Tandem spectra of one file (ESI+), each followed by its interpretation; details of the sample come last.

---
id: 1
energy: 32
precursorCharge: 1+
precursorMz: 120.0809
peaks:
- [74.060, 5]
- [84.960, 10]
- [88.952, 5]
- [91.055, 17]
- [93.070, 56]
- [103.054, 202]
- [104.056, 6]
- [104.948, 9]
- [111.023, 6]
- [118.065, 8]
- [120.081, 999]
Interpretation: Composition C8H10N+; not identified further. May be an in-source fragment. RT 6.0 min.
Peaks:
- 91.055 C7H7+
- 93.070 C7H9+
- 103.054 C8H7+
- 120.081 C8H10N+ precursor

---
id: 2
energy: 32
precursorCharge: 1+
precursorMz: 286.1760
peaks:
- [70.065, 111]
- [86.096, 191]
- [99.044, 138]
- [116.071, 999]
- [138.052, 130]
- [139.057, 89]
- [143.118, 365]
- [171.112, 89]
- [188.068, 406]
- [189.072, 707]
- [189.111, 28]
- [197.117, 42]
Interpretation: C13H24N3O4+; most likely C13H23N3O4 as [M+H]+. No structure assigned. Likely class: Carboxylic acids and derivatives. RT 6.0 min.
Peaks:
- 70.065 C4H8N+
- 86.096 C5H12N+
- 99.044 C5H7O2+
- 116.071 C5H10NO2+
- 143.118 C7H15N2O+
- 171.112 C8H15N2O2+
- 197.117 C11H17O3+
Structure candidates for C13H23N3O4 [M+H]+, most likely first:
- Gly-Ile-Pro, CCC(C)C(NC(=O)CN)C(=O)N1CCCC1C(=O)O, p=0.07
- Gly-Leu-Pro, CC(C)CC(NC(=O)CN)C(=O)N1CCCC1C(=O)O, p=0.06
- CC(C)CC(N)C(=O)NCC(=O)N1CCCC1C(=O)O, p=0.05
- something else, p=0.82

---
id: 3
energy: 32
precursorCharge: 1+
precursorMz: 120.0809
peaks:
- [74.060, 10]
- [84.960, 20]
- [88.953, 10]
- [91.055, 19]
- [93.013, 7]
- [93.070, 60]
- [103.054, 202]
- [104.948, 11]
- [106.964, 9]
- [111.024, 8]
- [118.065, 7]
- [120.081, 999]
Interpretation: Composition C8H10N+; not identified further. May be an in-source fragment. RT 5.9 min.
Peaks:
- 91.055 C7H7+
- 93.070 C7H9+
- 103.054 C8H7+
- 120.081 C8H10N+ precursor

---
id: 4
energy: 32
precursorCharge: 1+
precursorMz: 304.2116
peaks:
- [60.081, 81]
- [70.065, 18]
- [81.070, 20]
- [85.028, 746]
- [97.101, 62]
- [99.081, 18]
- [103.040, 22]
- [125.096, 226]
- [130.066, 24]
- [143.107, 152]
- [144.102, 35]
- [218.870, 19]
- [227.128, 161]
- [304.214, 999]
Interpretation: Level 3: CAR 8:0;O | C15H29NO5 | [M+H]+. RT 6.1 min.
Peaks:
- 60.081 C3H10N+
- 85.028 C4H5O2+
- 97.101 C7H13+
- 125.096 C8H13O+
- 143.107 C8H15O2+
- 144.102 C7H14NO2+
- 227.128 C12H19O4+
- 304.214 C15H30NO5+ precursor

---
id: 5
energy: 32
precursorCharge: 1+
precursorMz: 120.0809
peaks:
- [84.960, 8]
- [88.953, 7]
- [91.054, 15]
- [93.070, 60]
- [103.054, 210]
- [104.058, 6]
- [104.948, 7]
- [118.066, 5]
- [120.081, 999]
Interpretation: Composition C8H10N+; not identified further. May be an in-source fragment. RT 6.0 min.
Peaks:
- 91.054 C7H7+
- 93.070 C7H9+
- 103.054 C8H7+
- 120.081 C8H10N+ precursor

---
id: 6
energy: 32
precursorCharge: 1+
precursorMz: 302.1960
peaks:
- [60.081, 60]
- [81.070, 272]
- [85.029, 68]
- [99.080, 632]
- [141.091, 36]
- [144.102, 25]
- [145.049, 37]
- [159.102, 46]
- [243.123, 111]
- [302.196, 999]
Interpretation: Composition C15H28NO5+; not identified further. RT 6.1 min.
Peaks:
- 60.081 C3H10N+
- 81.070 C6H9+
- 85.029 C4H5O2+
- 99.080 C6H11O+
- 141.091 C8H13O2+
- 145.049 C6H9O4+
- 159.102 C8H15O3+
- 243.123 C12H19O5+
- 302.196 C15H28NO5+ precursor

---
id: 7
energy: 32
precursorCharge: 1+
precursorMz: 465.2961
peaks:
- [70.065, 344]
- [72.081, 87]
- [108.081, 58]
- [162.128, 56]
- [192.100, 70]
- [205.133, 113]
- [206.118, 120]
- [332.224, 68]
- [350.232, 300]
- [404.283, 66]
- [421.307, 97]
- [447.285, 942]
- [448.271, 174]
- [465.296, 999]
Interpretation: Ion formula probably C25H41N2O6+. RT 6.0 min.
Peaks:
- 70.065 C4H8N+
- 72.081 C4H10N+
- 108.081 C7H10N+
- 162.128 C11H16N+
- 205.133 C12H17N2O+
- 206.118 C12H16NO2+
- 350.232 C20H32NO4+
- 421.307 C24H41N2O4+
- 447.285 C25H39N2O5+
- 448.271 C25H38NO6+
- 465.296 C25H41N2O6+ precursor

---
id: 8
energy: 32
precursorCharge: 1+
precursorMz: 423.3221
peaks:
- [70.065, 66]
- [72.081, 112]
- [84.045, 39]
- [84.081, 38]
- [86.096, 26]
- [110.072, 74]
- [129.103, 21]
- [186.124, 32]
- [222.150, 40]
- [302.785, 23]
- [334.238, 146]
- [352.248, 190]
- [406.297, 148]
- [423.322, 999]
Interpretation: Composition C24H43N2O4+; not identified further. RT 6.0 min.
Peaks:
- 70.065 C4H8N+
- 72.081 C4H10N+
- 84.045 C4H6NO+
- 84.081 C5H10N+
- 86.096 C5H12N+
- 129.103 C6H13N2O+
- 222.150 C13H20NO2+
- 334.238 C20H32NO3+
- 352.248 C20H34NO4+
- 423.322 C24H43N2O4+ precursor

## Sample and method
Organism or sample type: Homo sapiens
Mass spectrometer: Thermo Q Exactive HF-X Orbitrap
Preparation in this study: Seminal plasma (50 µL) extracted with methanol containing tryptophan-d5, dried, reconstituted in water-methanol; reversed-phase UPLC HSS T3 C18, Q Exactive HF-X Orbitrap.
Clinical group: normal semen quality
Material: seminal plasma
Birth outcome: Live birth
Sample: chromatography: Reversed phase; Acquity UPLC HSS T3 C18 (100 x 2.1mm, 1.8um); seminal quality: NSQ
Dataset: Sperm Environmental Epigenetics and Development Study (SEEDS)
